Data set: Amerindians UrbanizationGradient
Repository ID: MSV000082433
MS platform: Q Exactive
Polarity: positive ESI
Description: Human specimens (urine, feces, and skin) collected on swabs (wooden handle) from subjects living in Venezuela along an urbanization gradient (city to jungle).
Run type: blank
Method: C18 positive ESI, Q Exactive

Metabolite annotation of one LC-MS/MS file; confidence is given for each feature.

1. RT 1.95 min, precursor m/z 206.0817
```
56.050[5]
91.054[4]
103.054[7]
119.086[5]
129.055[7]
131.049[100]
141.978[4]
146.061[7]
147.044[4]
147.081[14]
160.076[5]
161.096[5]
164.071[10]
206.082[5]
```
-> The ion is C11H12NO3+. Confidence 0.99.
Peak assignments: 56.050 = C3H6N+; 103.054 = C8H7+; 119.086 = C9H11+ (C2HNO3 lost); 129.055 = C6H9O3+ (C5H3N lost); 131.049 = C9H7O+ (C2H5NO2 lost); 146.061 = C9H8NO+ (C2H4O2 lost); 147.081 = C10H11O+ (CHNO2 lost); 160.076 = C10H10NO+ (CH2O2 lost); 164.071 = C9H10NO2+ (C2H2O lost); 206.082 = C11H12NO3+ (precursor)

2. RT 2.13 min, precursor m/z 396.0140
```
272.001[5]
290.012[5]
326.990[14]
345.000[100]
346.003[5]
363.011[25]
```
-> Unassigned.

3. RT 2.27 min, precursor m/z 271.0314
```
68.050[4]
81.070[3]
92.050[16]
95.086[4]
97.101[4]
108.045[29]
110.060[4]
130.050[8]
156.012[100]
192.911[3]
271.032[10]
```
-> C9H10N4O2S2, [M+H]+: sulfamethizole or an isomer (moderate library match). Cc1nnc(NS(=O)(=O)c2ccc(N)cc2)s1. Class: Benzenoids > Benzene and substituted derivatives.
Peak assignments: 92.050 = C6H6N+; 108.045 = C6H6NO+; 110.060 = C6H8NO+; 156.012 = C6H6NO2S+; 271.032 = C9H11N4O2S2+ (precursor)

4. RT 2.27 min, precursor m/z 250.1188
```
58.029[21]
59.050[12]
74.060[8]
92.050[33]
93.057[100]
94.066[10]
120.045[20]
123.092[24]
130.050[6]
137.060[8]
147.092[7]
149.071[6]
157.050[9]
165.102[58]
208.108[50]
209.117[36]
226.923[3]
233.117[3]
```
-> Ion C12H16N3O3+, likely [M+H]+ of C12H15N3O3; structure open. Confidence 0.92.
Peak assignments: 58.029 = C2H4NO+; 59.050 = C3H7O+; 74.060 = C3H8NO+; 92.050 = C6H6N+; 93.057 = C6H7N+•; 94.066 = C6H8N+; 120.045 = C7H6NO+; 123.092 = C7H11N2+; 130.050 = C5H8NO3+; 137.060 = C8H9O2+; 147.092 = C9H11N2+; 149.071 = C8H9N2O+; 165.102 = C9H13N2O+ (C3H3NO2 lost); 208.108 = C10H14N3O2+ (C2H2O lost)

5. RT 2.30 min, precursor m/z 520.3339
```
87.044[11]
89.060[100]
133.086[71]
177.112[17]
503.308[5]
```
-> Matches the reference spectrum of undecaethylene glycol. Formula C22H46O12, ion [M+NH4]+, structure OCCOCCOCCOCCOCCOCCOCCOCCOCCOCCOCCO. Compound class: Organic oxygen compounds / Organooxygen compounds.
Peak assignments: 87.044 = C4H7O2+; 89.060 = C4H9O2+ from *CCOCCO; 133.086 = C6H13O3+ from *CCOCCOCCO; 177.112 = C8H17O4+ from *CCOCCOCCOCCO; 503.308 = C22H47O12+ (NH3 lost)

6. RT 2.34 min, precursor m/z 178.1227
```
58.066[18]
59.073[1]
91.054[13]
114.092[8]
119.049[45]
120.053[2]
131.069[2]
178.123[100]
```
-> The ion is C11H16NO+. Confidence 1.00.
Chance of each structure for C11H16NO [M]+: (3-formylphenyl)methyl-trimethylazanium, C[N+](C)(C)Cc1cccc(C=O)c1 (30%); (2-formylphenyl)methyl-trimethylazanium, C[N+](C)(C)Cc1ccccc1C=O (27%); trimethyl(phenacyl)azanium, C[N+](C)(C)CC(=O)c1ccccc1 (16%); (4-formylphenyl)methyl-trimethylazanium, C[N+](C)(C)Cc1ccc(C=O)cc1 (4%); something else (23%)
Peak assignments: 58.066 = C3H8N+; 91.054 = C7H7+ (C4H9NO lost); 114.092 = C6H12NO+ (C5H4 lost); 119.049 = C8H7O+ (C3H9N lost); 178.123 = C11H16NO+ (precursor)

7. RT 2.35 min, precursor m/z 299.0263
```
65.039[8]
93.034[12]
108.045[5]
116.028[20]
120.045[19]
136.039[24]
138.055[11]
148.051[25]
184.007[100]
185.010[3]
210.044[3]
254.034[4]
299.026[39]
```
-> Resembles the [M+H]+ spectrum of sulfamethizole (Cc1nnc(NS(=O)(=O)c2ccc(N)cc2)s1, m/z 271.0318); the precursor differs by +CO. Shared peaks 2, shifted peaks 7. That gives C10H10N4O3S2 ([M+H]+). The link is tentative.
Peak assignments: 65.039 = C5H5+; 93.034 = C6H5O+; 108.045 = C6H6NO+; 116.028 = C3H6N3S+; 120.045 = C7H6NO+; 136.039 = C7H6NO2+; 138.055 = C7H8NO2+; 148.051 = C7H6N3O+; 184.007 = C7H6NO3S+; 299.026 = C10H11N4O3S2+ (precursor)

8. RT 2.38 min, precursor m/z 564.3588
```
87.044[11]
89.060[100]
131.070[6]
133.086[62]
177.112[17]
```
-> [M+NH4]+, C24H50O13, OCCOCCOCCOCCOCCOCCOCCOCCOCCOCCOCCOCCO, dodecaethylene glycol [level 2]. Belongs to Organic oxygen compounds / Organooxygen compounds.
Peak assignments: 87.044 = C4H7O2+; 89.060 = C4H9O2+ from *CCOCCO; 131.070 = C6H11O3+; 133.086 = C6H13O3+ from *CCOCCOCCO; 177.112 = C8H17O4+ from *CCOCCOCCOCCO

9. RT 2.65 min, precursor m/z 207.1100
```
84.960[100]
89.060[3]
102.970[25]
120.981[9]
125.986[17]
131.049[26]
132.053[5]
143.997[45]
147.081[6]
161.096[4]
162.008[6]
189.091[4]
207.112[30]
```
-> Unknown.

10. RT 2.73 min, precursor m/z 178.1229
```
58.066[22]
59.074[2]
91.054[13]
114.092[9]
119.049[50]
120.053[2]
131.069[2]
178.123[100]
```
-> The ion is C11H16NO+. Confidence 1.00.
Chance of each structure for C11H16NO [M]+: (3-formylphenyl)methyl-trimethylazanium, C[N+](C)(C)Cc1cccc(C=O)c1 (30%); (2-formylphenyl)methyl-trimethylazanium, C[N+](C)(C)Cc1ccccc1C=O (27%); trimethyl(phenacyl)azanium, C[N+](C)(C)CC(=O)c1ccccc1 (16%); (4-formylphenyl)methyl-trimethylazanium, C[N+](C)(C)Cc1ccc(C=O)cc1 (4%); something else (23%)
Peak assignments: 58.066 = C3H8N+; 91.054 = C7H7+ (C4H9NO lost); 114.092 = C6H12NO+ (C5H4 lost); 119.049 = C8H7O+ (C3H9N lost); 178.123 = C11H16NO+ (precursor)

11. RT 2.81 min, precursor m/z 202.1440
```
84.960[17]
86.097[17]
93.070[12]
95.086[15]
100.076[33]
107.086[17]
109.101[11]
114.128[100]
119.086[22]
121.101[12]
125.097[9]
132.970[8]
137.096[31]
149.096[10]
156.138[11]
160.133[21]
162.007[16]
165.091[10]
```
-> Ion C10H20NO3+, likely [M+H]+ of C10H19NO3; structure open. Class: Carboxylic acids and derivatives. Confidence 0.98.
Chance of each structure for C10H19NO3 [M+H]+: N-Acetylaminooctanoic acid, CCCCCCC(NC(C)=O)C(=O)O (44%); something else (56%)
Peak assignments: 86.097 = C5H12N+; 93.070 = C7H9+; 95.086 = C7H11+; 100.076 = C5H10NO+; 107.086 = C8H11+ (C2H9NO3 lost); 109.101 = C8H13+ (C2H7NO3 lost); 114.128 = C7H16N+ (C3H4O3 lost); 119.086 = C9H11+ (CH9NO3 lost); 121.101 = C9H13+ (CH7NO3 lost); 125.097 = C8H13O+ (C2H7NO2 lost); 137.096 = C9H13O+ (CH7NO2 lost); 149.096 = C10H13O+ (2 H2O + NH3 lost); 156.138 = C9H18NO+ (CH2O2 lost); 160.133 = C8H18NO2+ (C2H2O lost)

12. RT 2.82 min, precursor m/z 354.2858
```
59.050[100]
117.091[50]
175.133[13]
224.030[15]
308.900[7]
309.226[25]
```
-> Ion C17H40NO6+, likely [M+NH4]+ of C17H36O6; structure open. Class: Organooxygen compounds. Confidence 0.96.
Chance of each structure for C17H36O6 [M+NH4]+: CCOCC(C)OCC(C)OCC(C)OCC(C)OCC(C)O (46%); CCOC(C)COC(C)COC(C)COC(C)COC(C)CO (29%); something else (25%)
Peak assignments: 59.050 = C3H7O+; 117.091 = C6H13O2+; 175.133 = C9H19O3+; 309.226 = C15H33O6+ (C2H7N lost)

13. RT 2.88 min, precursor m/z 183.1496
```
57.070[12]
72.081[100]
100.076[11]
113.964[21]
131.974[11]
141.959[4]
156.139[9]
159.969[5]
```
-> The ion is C10H19N2O+. Confidence 1.00.
Peak assignments: 57.070 = C4H9+; 72.081 = C4H10N+; 100.076 = C5H10NO+ (C5H9N lost); 156.139 = C9H18NO+ (HCN lost)

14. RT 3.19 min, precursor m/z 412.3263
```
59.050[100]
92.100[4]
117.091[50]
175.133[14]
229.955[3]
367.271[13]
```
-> Ion C20H46NO7+, likely [M+NH4]+ of C20H42O7; structure open. Class: Organooxygen compounds. Confidence 0.97.
Chance of each structure for C20H42O7 [M+NH4]+: CCOC(C)COC(C)COC(C)COC(C)COC(C)COC(C)CO (24%); CCOCC(C)OCC(C)OCC(C)OCC(C)OCC(C)OCC(C)O (20%); something else (56%)
Peak assignments: 59.050 = C3H7O+; 117.091 = C6H13O2+; 175.133 = C9H19O3+; 367.271 = C18H39O7+ (C2H7N lost)

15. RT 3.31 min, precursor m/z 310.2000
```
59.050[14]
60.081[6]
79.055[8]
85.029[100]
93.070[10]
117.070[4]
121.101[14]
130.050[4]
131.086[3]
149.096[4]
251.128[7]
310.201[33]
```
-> [M+H]+ of CAR 10:3, C17H27NO4 (rule-based lipid annotation). The chain is known only by its carbons and double bonds.
Peak assignments: 59.050 = C3H7O+; 60.081 = C3H10N+; 79.055 = C6H7+; 85.029 = C4H5O2+; 93.070 = C7H9+; 121.101 = C9H13+; 149.096 = C10H13O+; 251.128 = C14H19O4+ (C3H9N lost); 310.201 = C17H28NO4+ (precursor)

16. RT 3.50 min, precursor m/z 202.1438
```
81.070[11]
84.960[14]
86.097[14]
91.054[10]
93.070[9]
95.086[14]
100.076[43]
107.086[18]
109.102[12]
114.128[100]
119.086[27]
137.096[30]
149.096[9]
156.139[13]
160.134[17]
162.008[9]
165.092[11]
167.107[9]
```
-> Ion C10H20NO3+, likely [M+H]+ of C10H19NO3; structure open. Class: Carboxylic acids and derivatives. Confidence 0.98.
Chance of each structure for C10H19NO3 [M+H]+: N-Acetylaminooctanoic acid, CCCCCCC(NC(C)=O)C(=O)O (44%); something else (56%)
Peak assignments: 81.070 = C6H9+; 86.097 = C5H12N+; 91.054 = C7H7+; 93.070 = C7H9+; 95.086 = C7H11+; 100.076 = C5H10NO+; 107.086 = C8H11+ (C2H9NO3 lost); 109.102 = C8H13+ (C2H7NO3 lost); 114.128 = C7H16N+ (C3H4O3 lost); 119.086 = C9H11+ (CH9NO3 lost); 137.096 = C9H13O+ (CH7NO2 lost); 149.096 = C10H13O+ (2 H2O + NH3 lost); 156.139 = C9H18NO+ (CH2O2 lost); 160.134 = C8H18NO2+ (C2H2O lost); 167.107 = C10H15O2+ (H2O + NH3 lost)

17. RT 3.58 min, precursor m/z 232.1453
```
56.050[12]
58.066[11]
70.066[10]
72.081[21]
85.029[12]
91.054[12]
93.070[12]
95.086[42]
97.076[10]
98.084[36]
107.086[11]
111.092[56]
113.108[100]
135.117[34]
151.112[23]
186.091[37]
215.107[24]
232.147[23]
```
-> [M+H]+ of C13H17N3O: Aminopyrine, Cc1c(N(C)C)c(=O)n(-c2ccccc2)n1C. Confidence 0.95.
Chance of each structure for C13H17N3O [M+H]+: Aminopyrine, Cc1c(N(C)C)c(=O)n(-c2ccccc2)n1C (95%); something else (5%)
Peak assignments: 56.050 = C3H6N+; 58.066 = C3H8N+; 70.066 = C4H8N+; 72.081 = C4H10N+; 91.054 = C7H7+; 93.070 = C7H9+; 95.086 = C7H11+; 97.076 = C5H9N2+; 107.086 = C8H11+; 111.092 = C6H11N2+; 113.108 = C6H13N2+; 135.117 = C10H15+ (C3H3N3O lost); 151.112 = C10H15O+ (C3H3N3 lost); 186.091 = C12H12NO+ (CH6N2 lost); 232.147 = C13H18N3O+ (precursor)

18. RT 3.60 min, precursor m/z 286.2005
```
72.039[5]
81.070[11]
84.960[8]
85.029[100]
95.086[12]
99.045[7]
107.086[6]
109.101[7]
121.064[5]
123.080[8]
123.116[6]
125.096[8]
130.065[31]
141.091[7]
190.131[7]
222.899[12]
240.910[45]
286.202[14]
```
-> The ion is C15H28NO4+. Class: Fatty Acyls. Confidence 0.91.
Peak assignments: 81.070 = C6H9+; 85.029 = C4H5O2+; 95.086 = C7H11+; 99.045 = C5H7O2+; 107.086 = C8H11+; 109.101 = C8H13+; 121.064 = C8H9O+; 123.080 = C8H11O+; 123.116 = C9H15+; 125.096 = C8H13O+; 130.065 = C9H8N+; 141.091 = C8H13O2+; 286.202 = C15H28NO4+ (precursor)

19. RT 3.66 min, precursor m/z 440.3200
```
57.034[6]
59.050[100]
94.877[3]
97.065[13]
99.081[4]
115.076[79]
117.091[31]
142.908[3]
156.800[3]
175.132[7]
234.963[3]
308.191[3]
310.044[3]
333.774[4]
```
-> Ion C21H46NO8+, likely [M+NH4]+ of C21H42O8; structure open. Class: Organooxygen compounds. Confidence 0.99.
Chance of each structure for C21H42O8 [M+NH4]+: CC(O)COC(C)COC(C)COC(C)COC(C)COC(C)COCC1CO1 (in silico) (10%); CC(=O)COC(C)COC(C)COC(C)COC(C)COC(C)COC(C)CO (in silico) (3%); something else (87%)
Peak assignments: 57.034 = C3H5O+; 59.050 = C3H7O+; 97.065 = C6H9O+; 99.081 = C6H11O+; 115.076 = C6H11O2+; 117.091 = C6H13O2+; 175.132 = C9H19O3+

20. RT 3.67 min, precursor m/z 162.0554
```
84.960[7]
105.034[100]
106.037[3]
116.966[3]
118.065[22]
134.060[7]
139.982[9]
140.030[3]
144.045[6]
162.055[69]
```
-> The ion is C9H8NO2+. Confidence 0.99.
Chance of each structure: 2-phenyloxazol-5(4H)-one, O=C1CN=C(c2ccccc2)O1 as [M+H]+ (14%); Hippuric acid, O=C(O)CNC(=O)c1ccccc1 as [M+H-H2O]+ (5%); something else (81%)
Peak assignments: 105.034 = C7H5O+ (C2H3NO lost); 118.065 = C8H8N+ (CO2 lost); 134.060 = C8H8NO+ (CO lost); 144.045 = C9H6NO+ (H2O lost); 162.055 = C9H8NO2+ (precursor)
